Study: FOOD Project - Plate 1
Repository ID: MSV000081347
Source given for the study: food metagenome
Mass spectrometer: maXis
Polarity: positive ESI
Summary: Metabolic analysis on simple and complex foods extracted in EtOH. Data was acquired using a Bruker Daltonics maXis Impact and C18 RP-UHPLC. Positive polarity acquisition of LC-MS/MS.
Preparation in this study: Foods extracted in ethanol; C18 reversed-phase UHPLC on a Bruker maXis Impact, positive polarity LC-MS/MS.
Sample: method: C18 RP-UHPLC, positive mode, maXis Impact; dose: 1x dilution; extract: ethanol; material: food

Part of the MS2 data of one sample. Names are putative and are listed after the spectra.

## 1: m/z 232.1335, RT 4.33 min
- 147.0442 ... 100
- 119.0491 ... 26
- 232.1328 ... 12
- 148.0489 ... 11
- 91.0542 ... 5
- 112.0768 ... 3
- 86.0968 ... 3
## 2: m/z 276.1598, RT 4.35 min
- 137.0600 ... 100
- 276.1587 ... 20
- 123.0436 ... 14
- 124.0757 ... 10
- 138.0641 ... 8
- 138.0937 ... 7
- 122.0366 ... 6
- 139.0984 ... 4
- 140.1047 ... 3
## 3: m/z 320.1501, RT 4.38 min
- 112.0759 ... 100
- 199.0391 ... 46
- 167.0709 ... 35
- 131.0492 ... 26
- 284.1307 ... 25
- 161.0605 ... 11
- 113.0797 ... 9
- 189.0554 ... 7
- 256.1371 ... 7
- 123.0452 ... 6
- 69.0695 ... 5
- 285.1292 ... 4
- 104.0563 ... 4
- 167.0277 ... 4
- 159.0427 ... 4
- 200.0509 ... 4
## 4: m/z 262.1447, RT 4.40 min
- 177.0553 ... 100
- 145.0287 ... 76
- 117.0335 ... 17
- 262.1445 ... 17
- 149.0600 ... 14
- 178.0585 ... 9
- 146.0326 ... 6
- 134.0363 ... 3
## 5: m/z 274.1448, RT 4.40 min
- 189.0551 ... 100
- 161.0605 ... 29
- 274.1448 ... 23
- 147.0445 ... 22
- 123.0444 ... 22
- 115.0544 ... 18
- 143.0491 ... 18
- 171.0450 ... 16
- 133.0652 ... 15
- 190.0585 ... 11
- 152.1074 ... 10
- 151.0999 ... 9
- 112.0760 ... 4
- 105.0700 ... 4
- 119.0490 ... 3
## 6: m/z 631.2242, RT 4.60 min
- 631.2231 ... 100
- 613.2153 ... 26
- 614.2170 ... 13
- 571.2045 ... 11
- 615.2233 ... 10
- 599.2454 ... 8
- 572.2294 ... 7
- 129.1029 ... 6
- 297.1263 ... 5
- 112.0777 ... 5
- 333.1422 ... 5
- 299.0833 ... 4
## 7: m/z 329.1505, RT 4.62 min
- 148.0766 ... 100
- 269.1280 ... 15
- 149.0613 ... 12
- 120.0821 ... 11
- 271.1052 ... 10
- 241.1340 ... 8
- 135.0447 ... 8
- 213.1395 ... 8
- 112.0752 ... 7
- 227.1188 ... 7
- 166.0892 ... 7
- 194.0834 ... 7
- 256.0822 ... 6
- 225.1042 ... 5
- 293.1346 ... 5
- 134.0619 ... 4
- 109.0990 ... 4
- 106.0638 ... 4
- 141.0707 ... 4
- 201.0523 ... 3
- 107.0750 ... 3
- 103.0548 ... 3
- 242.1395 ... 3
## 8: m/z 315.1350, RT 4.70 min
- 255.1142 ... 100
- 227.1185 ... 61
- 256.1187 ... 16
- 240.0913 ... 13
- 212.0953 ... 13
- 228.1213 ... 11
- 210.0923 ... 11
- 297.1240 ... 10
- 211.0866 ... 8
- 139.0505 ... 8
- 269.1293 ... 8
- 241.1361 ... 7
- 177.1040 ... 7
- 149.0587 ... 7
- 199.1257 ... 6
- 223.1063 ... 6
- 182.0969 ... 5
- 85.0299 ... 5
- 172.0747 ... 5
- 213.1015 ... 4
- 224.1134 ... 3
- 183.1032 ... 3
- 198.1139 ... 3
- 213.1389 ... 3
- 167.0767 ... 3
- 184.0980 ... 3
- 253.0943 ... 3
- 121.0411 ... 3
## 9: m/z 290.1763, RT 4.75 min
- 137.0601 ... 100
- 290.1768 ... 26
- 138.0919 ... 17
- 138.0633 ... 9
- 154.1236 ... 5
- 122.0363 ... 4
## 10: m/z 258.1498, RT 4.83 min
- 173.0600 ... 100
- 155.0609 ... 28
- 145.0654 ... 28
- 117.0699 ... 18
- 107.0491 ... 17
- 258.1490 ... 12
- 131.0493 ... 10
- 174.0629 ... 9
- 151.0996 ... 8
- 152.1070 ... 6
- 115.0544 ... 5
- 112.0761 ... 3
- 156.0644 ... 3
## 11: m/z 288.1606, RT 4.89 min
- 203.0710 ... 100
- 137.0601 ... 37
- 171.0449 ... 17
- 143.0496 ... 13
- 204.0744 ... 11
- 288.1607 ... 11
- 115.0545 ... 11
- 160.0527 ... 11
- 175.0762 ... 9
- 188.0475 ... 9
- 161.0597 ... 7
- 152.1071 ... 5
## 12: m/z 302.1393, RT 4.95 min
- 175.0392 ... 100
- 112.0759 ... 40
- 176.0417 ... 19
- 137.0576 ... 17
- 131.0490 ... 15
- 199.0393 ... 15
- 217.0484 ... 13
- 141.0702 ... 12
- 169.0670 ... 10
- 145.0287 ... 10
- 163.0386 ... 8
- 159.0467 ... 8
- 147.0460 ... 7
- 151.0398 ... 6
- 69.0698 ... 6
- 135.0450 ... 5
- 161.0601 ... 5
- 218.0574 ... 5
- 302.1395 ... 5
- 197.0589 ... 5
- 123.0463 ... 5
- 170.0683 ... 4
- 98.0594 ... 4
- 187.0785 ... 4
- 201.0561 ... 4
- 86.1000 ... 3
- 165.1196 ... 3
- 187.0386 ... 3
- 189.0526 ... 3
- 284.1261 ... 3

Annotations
1 (232.1335): The ion is C14H18NO2+.
Peak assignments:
  91.0542: C7H7+
  119.0491: C8H7O+
  147.0442: C9H7O2+
  232.1328: C14H18NO2+ precursor
2 (276.1598): C16H22NO3+; most likely C16H21NO3 as [M+H]+. No structure assigned. (p = 0.91).
Peak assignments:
  123.0436: C7H7O2+
  124.0757: C7H10NO+
  137.0600: C8H9O2+
  276.1587: C16H22NO3+ precursor
3 (320.1501): C17H22NO5+; most likely C17H21NO5 as [M+H]+. No structure assigned. Class: Benzodioxoles. (p = 0.96).
Peak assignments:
  69.0695: C5H9+
  112.0759: C6H10NO+
  123.0452: C7H7O2+
  131.0492: C9H7O+
  161.0605: C10H9O2+
  167.0709: C9H11O3+
  189.0554: C11H9O3+
  284.1307: C17H18NO3+
Chance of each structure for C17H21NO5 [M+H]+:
  O=C(C(O)C(O)C=Cc1ccc2c(c1)OCO2)N1CCCCC1 0.43
  O=C(C=CC(O)C(O)c1ccc2c(c1)OCO2)N1CCCCC1 0.11
  other 0.46
4 (262.1447): The ion is C15H20NO3+. (p = 1.00).
Peak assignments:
  117.0335: C8H5O+
  145.0287: C9H5O2+
  149.0600: C9H9O2+
  177.0553: C10H9O3+
  262.1445: C15H20NO3+ precursor
5 (274.1448): The ion is C16H20NO3+.
Peak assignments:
  112.0760: C6H10NO+
  115.0544: C9H7+
  123.0444: C7H7O2+
  133.0652: C9H9O+
  143.0491: C10H7O+
  147.0445: C9H7O2+
  152.1074: C9H14NO+
  161.0605: C10H9O2+
  171.0450: C11H7O2+
  189.0551: C11H9O3+
  274.1448: C16H20NO3+ precursor
6 (631.2242): Best formula C31H36FN2O9P as [M+H]+; not identified further.
Peak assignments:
  129.1029: C6H13N2O+
  571.2045: C29H33FN2O7P+
  613.2153: C31H35FN2O8P+
  614.2170: C31H36FN2O8P+•
  631.2231: C31H37FN2O9P+ precursor
7 (329.1505): C18H21N2O4+; most likely C18H20N2O4 as [M+H]+. No structure assigned.
Peak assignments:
  112.0752: C6H10NO+
  120.0821: C8H10N+
  135.0447: C8H7O2+
  148.0766: C9H10NO+
  213.1395: C14H17N2+
  225.1042: C14H13N2O+
  227.1188: C14H15N2O+
  241.1340: C15H17N2O+
  269.1280: C16H17N2O2+
8 (315.1350): C17H19N2O4+; most likely C17H18N2O4 as [M+H]+. No structure assigned. (p = 0.95).
Peak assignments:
  139.0505: C6H7N2O2+
  182.0969: C13H12N+
  210.0923: C14H12NO+
  211.0866: C13H11N2O+
  212.0953: C13H12N2O+•
  227.1185: C14H15N2O+
  240.0913: C14H12N2O2+•
  255.1142: C15H15N2O2+
  269.1293: C16H17N2O2+
  297.1240: C17H17N2O3+
Chance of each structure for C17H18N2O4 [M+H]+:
  C=CC1=C(C)C(=O)NC1=Cc1[nH]c(C=O)c(CCC(=O)O)c1C 0.06
  C=CC1=C(C)C(=Cc2[nH]c(C=O)c(CCC(=O)O)c2C)NC1=O 0.04
  other 0.90
9 (290.1763): The ion is C17H24NO3+.
Peak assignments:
  137.0601: C8H9O2+
  138.0919: C8H12NO+
  154.1236: C9H16NO+
  290.1768: C17H24NO3+ precursor
10 (258.1498): The ion is C16H20NO2+. (p = 1.00).
Peak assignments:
  107.0491: C7H7O+
  115.0544: C9H7+
  117.0699: C9H9+
  131.0493: C9H7O+
  145.0654: C10H9O+
  152.1070: C9H14NO+
  173.0600: C11H9O2+
  258.1490: C16H20NO2+ precursor
11 (288.1606): The ion is C17H22NO3+.
Peak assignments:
  115.0545: C9H7+
  137.0601: C8H9O2+
  143.0496: C10H7O+
  152.1071: C9H14NO+
  160.0527: C10H8O2+•
  161.0597: C10H9O2+
  171.0449: C11H7O2+
  175.0762: C11H11O2+
  203.0710: C12H11O3+
  288.1607: C17H22NO3+ precursor
12 (302.1393): C17H20NO4+; most likely C17H19NO4 as [M+H]+. No structure assigned. (p = 0.99).
Peak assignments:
  69.0698: C5H9+
  112.0759: C6H10NO+
  131.0490: C9H7O+
  135.0450: C8H7O2+
  141.0702: C11H9+
  145.0287: C9H5O2+
  151.0398: C8H7O3+
  161.0601: C10H9O2+
  163.0386: C9H7O3+
  175.0392: C10H7O3+
  197.0589: C13H9O2+
  199.0393: C12H7O3+
  302.1395: C17H20NO4+ precursor
